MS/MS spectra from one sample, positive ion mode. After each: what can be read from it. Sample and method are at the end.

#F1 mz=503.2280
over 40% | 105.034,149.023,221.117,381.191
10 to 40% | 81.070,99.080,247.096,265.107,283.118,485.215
The ion is C27H35O9+. Likely class: Benzene and substituted derivatives. It comes off at 9.3 min.
Annotated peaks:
81.070 C6H9+
99.080 C6H11O+
105.034 C7H5O+
149.023 C8H5O3+
221.117 C13H17O3+
247.096 C14H15O4+
265.107 C14H17O5+
283.118 C14H19O6+
381.191 C20H29O7+
485.215 C27H33O8+ (H2O lost)

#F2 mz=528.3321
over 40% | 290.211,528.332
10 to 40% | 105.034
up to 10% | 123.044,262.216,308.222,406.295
Formula only (level 4): C31H45NO6, [M+H]+. It comes off at 9.4 min.
Annotated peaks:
105.034 C7H5O+
290.211 C18H28NO2+
308.222 C18H30NO3+
406.295 C24H40NO4+
528.332 C31H46NO6+ (precursor)

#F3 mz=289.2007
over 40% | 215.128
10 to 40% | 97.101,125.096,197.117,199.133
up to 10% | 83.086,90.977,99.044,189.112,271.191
Likely formula C15H28O5 ([M+H]+, ion C15H29O5+). It comes off at 9.5 min.
Candidates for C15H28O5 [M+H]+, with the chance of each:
18% 1-O-butyl 9-O-(2-hydroxyethyl) nonanedioate, CCCCOC(=O)CCCCCCCC(=O)OCCO
82% not listed
Annotated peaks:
83.086 C6H11+
97.101 C7H13+
99.044 C5H7O2+
125.096 C8H13O+
189.112 C9H17O4+
199.133 C11H19O3+ (C4H10O2 lost)
215.128 C11H19O4+ (C4H10O lost)
271.191 C15H27O4+ (H2O lost)

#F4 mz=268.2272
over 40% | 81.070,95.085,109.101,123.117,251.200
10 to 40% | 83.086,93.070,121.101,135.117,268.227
The ion is C16H30NO2+. It comes off at 9.7 min.
Annotated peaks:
81.070 C6H9+
83.086 C6H11+
93.070 C7H9+
95.085 C7H11+
109.101 C8H13+
121.101 C9H13+
123.117 C9H15+
135.117 C10H15+
251.200 C16H27O2+ (NH3 lost)
268.227 C16H30NO2+ (precursor)

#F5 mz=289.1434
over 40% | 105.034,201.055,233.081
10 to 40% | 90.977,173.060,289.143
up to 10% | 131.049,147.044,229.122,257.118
The ion is C17H21O4+. It comes off at 9.7 min.
Annotated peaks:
105.034 C7H5O+
173.060 C11H9O2+
201.055 C12H9O3+ (C5H12O lost)
229.122 C15H17O2+ (C2H4O2 lost)
233.081 C13H13O4+ (C4H8 lost)
257.118 C16H17O3+ (CH4O lost)
289.143 C17H21O4+ (precursor)

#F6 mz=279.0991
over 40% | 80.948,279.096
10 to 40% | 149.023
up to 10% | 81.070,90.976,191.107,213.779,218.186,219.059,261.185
No confident match or formula. It comes off at 9.8 min.

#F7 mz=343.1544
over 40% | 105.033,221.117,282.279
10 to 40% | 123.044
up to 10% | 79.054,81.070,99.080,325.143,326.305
Likely formula C20H22O5 ([M+H]+, ion C20H23O5+). Likely class: Benzene and substituted derivatives. It comes off at 10.0 min.
Candidates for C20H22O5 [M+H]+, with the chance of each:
43% [2-(benzoyloxymethyl)-2-(hydroxymethyl)butyl] benzoate, CCC(CO)(COC(=O)c1ccccc1)COC(=O)c1ccccc1
57% not listed
Annotated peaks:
81.070 C6H9+
99.080 C6H11O+
105.033 C7H5O+
123.044 C7H7O2+
221.117 C13H17O3+
325.143 C20H21O4+ (H2O lost)

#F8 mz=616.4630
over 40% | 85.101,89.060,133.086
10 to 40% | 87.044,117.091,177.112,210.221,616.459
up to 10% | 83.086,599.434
The ion is C30H66NO11+. It comes off at 10.1 min.
Annotated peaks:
83.086 C6H11+
85.101 C6H13+
87.044 C4H7O2+
89.060 C4H9O2+
117.091 C6H13O2+
133.086 C6H13O3+
177.112 C8H17O4+
210.221 C14H28N+
599.434 C30H63O11+ (NH3 lost)
616.459 C30H66NO11+ (precursor)

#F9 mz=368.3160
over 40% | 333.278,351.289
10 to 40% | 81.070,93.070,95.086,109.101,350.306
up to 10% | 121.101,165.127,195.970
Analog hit: 5-(1,2,4a,5-tetramethyl-7-oxo-3,4,8,8a-tetrahydro-2H-naphthalen-1-yl)-3-methylpentanoic acid | CC1=CC(=O)CC2C1(C)CCC(C)C2(C)CCC(C)CC(=O)O | [M+NH4]+ | delta +30.0470 | +C2H6. Likely C22H38O3, observed as [M+NH4]+. Treat the relationship as a lead only. It comes off at 10.2 min.
Annotated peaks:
81.070 C6H9+
93.070 C7H9+
95.086 C7H11+
109.101 C8H13+
121.101 C9H13+
165.127 C11H17O+
333.278 C22H37O2+ (H2O + NH3 lost)
351.289 C22H39O3+ (NH3 lost)

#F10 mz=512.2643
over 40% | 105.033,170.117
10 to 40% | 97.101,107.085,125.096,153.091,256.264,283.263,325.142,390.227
Ion formula probably C29H38NO7+. It comes off at 10.2 min.
Annotated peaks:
97.101 C7H13+
105.033 C7H5O+
107.085 C8H11+
125.096 C8H13O+
153.091 C9H13O2+
170.117 C9H16NO2+
325.142 C20H21O4+
390.227 C22H32NO5+

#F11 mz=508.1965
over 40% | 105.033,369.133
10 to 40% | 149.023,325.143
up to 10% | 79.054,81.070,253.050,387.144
Likely formula C28H26O8 ([M+NH4]+, ion C28H30NO8+). It comes off at 10.3 min.
Annotated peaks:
81.070 C6H9+
105.033 C7H5O+
149.023 C8H5O3+
325.143 C20H21O4+
369.133 C21H21O6+

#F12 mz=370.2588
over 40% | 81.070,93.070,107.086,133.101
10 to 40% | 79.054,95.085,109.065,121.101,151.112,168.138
The ion is C20H36NO5+. It comes off at 10.4 min.
Annotated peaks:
79.054 C6H7+
81.070 C6H9+
93.070 C7H9+
95.085 C7H11+
107.086 C8H11+
109.065 C7H9O+
121.101 C9H13+
133.101 C10H13+
151.112 C10H15O+
168.138 C10H18NO+

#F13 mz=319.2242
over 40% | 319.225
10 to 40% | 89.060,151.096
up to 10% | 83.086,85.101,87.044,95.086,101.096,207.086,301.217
The ion is C18H32NaO3+. Another ion of the same compound would help confirm this. It comes off at 10.7 min.
Annotated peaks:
83.086 C6H11+
85.101 C6H13+
87.044 C4H7O2+
95.086 C7H11+
101.096 C6H13O+
319.225 C18H32NaO3+ (precursor)

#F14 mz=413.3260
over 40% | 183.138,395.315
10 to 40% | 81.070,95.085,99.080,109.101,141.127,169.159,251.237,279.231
Likely formula C24H44O5 ([M+H]+, ion C24H45O5+). It comes off at 10.7 min.
Annotated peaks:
81.070 C6H9+
95.085 C7H11+
99.080 C6H11O+
109.101 C8H13+
141.127 C9H17O+
169.159 C11H21O+
183.138 C11H19O2+
251.237 C17H31O+
279.231 C18H31O2+
395.315 C24H43O4+ (H2O lost)

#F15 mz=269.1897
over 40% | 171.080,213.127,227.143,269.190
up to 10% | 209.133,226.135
The ion is C19H25O+. It comes off at 10.8 min.
Annotated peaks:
171.080 C12H11O+ (C7H14 lost)
213.127 C15H17O+ (C4H8 lost)
227.143 C16H19O+ (C3H6 lost)
269.190 C19H25O+ (precursor)

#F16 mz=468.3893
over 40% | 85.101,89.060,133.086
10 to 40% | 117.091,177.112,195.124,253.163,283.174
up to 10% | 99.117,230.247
Likely formula C24H50O7 ([M+NH4]+, ion C24H54NO7+). Likely class: Organooxygen compounds. It comes off at 10.9 min.
Candidates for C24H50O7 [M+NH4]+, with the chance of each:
15% CCCCCCCCCCOCC(C)OCC(C)OCCOCCOCCOCCO (in silico)
85% not listed
Annotated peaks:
85.101 C6H13+
99.117 C7H15+
117.091 C6H13O2+
195.124 C8H19O5+
230.247 C14H32NO+
283.174 C12H27O7+

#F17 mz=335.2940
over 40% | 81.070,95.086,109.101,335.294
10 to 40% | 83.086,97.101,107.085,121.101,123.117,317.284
The ion is C22H39O2+. It comes off at 11.0 min.
Annotated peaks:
81.070 C6H9+
83.086 C6H11+
95.086 C7H11+
97.101 C7H13+
107.085 C8H11+
109.101 C8H13+
121.101 C9H13+
123.117 C9H15+
317.284 C22H37O+ (H2O lost)
335.294 C22H39O2+ (precursor)

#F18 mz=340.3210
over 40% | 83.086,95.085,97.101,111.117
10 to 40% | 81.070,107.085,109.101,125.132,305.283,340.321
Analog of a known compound (NCCCCCCCCCCCCCCCC(=O)C1CCCCC1); mass difference +1.9793, +O -CH2. That gives C21H41NO2 ([M+H]+). The link is tentative. It comes off at 11.0 min.
Annotated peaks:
81.070 C6H9+
83.086 C6H11+
95.085 C7H11+
97.101 C7H13+
107.085 C8H11+
109.101 C8H13+
111.117 C8H15+
125.132 C9H17+
305.283 C21H37O+ (H2O + NH3 lost)
340.321 C21H42NO2+ (precursor)

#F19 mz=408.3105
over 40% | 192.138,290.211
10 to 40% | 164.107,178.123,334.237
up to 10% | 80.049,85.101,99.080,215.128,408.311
Ion formula probably C24H42NO4+. It comes off at 11.1 min.
Annotated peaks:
80.049 C5H6N+
99.080 C6H11O+
164.107 C10H14NO+
178.123 C11H16NO+
192.138 C12H18NO+
215.128 C11H19O4+
290.211 C18H28NO2+
334.237 C20H32NO3+ (C4H10O lost)
408.311 C24H42NO4+ (precursor)

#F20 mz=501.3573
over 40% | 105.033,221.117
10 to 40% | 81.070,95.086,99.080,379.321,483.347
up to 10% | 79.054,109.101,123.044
The ion is C31H49O5+. Likely class: Fatty Acyls. It comes off at 11.2 min.
Annotated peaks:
79.054 C6H7+
81.070 C6H9+
95.086 C7H11+
99.080 C6H11O+
105.033 C7H5O+
109.101 C8H13+
123.044 C7H7O2+
221.117 C13H17O3+
379.321 C24H43O3+
483.347 C31H47O4+ (H2O lost)

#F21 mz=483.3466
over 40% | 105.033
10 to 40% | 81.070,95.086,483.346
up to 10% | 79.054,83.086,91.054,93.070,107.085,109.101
The ion is C31H47O4+. It comes off at 11.2 min.
Annotated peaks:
79.054 C6H7+
81.070 C6H9+
95.086 C7H11+
105.033 C7H5O+
109.101 C8H13+
483.346 C31H47O4+ (precursor)

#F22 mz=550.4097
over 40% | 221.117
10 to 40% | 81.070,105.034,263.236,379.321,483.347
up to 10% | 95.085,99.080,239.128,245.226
Ion formula probably C32H56NO6+. It comes off at 11.2 min.
Annotated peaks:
81.070 C6H9+
95.085 C7H11+
99.080 C6H11O+
105.034 C7H5O+
221.117 C13H17O3+
239.128 C13H19O4+
245.226 C18H29+
263.236 C18H31O+
379.321 C24H43O3+
483.347 C31H47O4+ (CH9NO2 lost)

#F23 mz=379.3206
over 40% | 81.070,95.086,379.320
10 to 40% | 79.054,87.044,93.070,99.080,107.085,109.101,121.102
The ion is C24H43O3+. Possibly an in-source product of F20. It comes off at 11.2 min.
Annotated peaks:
79.054 C6H7+
81.070 C6H9+
87.044 C4H7O2+
93.070 C7H9+
95.086 C7H11+
99.080 C6H11O+
107.085 C8H11+
109.101 C8H13+
121.102 C9H13+
379.320 C24H43O3+ (precursor)

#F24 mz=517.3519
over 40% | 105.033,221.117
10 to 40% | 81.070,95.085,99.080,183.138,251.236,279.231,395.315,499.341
Ion formula probably C31H49O6+. Likely class: Benzene and substituted derivatives. It comes off at 11.3 min.
Annotated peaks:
81.070 C6H9+
95.085 C7H11+
99.080 C6H11O+
105.033 C7H5O+
183.138 C11H19O2+
221.117 C13H17O3+
251.236 C17H31O+
279.231 C18H31O2+
395.315 C24H43O4+
499.341 C31H47O5+ (H2O lost)

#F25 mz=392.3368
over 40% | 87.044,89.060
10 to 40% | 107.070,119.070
Ion formula probably C21H46NO5+. It comes off at 11.4 min.
Annotated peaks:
87.044 C4H7O2+
107.070 C4H11O3+
119.070 C5H11O3+

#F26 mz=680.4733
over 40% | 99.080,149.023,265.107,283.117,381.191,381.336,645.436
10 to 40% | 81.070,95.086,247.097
Likely formula C38H62O9 ([M+NH4]+, ion C38H66NO9+). It comes off at 11.8 min.
Annotated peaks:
81.070 C6H9+
95.086 C7H11+
99.080 C6H11O+
149.023 C8H5O3+
247.097 C14H15O4+
265.107 C14H17O5+
283.117 C14H19O6+
381.191 C20H29O7+
381.336 C24H45O3+
645.436 C38H61O8+ (H2O + NH3 lost)

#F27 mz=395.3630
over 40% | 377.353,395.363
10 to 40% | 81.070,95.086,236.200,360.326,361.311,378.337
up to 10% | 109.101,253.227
The ion is C24H47N2O2+. It comes off at 12.4 min.
Annotated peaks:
81.070 C6H9+
95.086 C7H11+
109.101 C8H13+
236.200 C15H26NO+
253.227 C15H29N2O+
360.326 C24H42NO+ (H2O + NH3 lost)
377.353 C24H45N2O+ (H2O lost)
378.337 C24H44NO2+ (NH3 lost)
395.363 C24H47N2O2+ (precursor)

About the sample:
Source given for the study: environmental samples
Instrument: Q Exactive
Extract: solid phase extraction (PPL), methanol
Method: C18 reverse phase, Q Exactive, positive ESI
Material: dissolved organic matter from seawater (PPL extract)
Title: Lab ETNP 2017 and 2018
Tags: DOM, marine metabolomes
Repository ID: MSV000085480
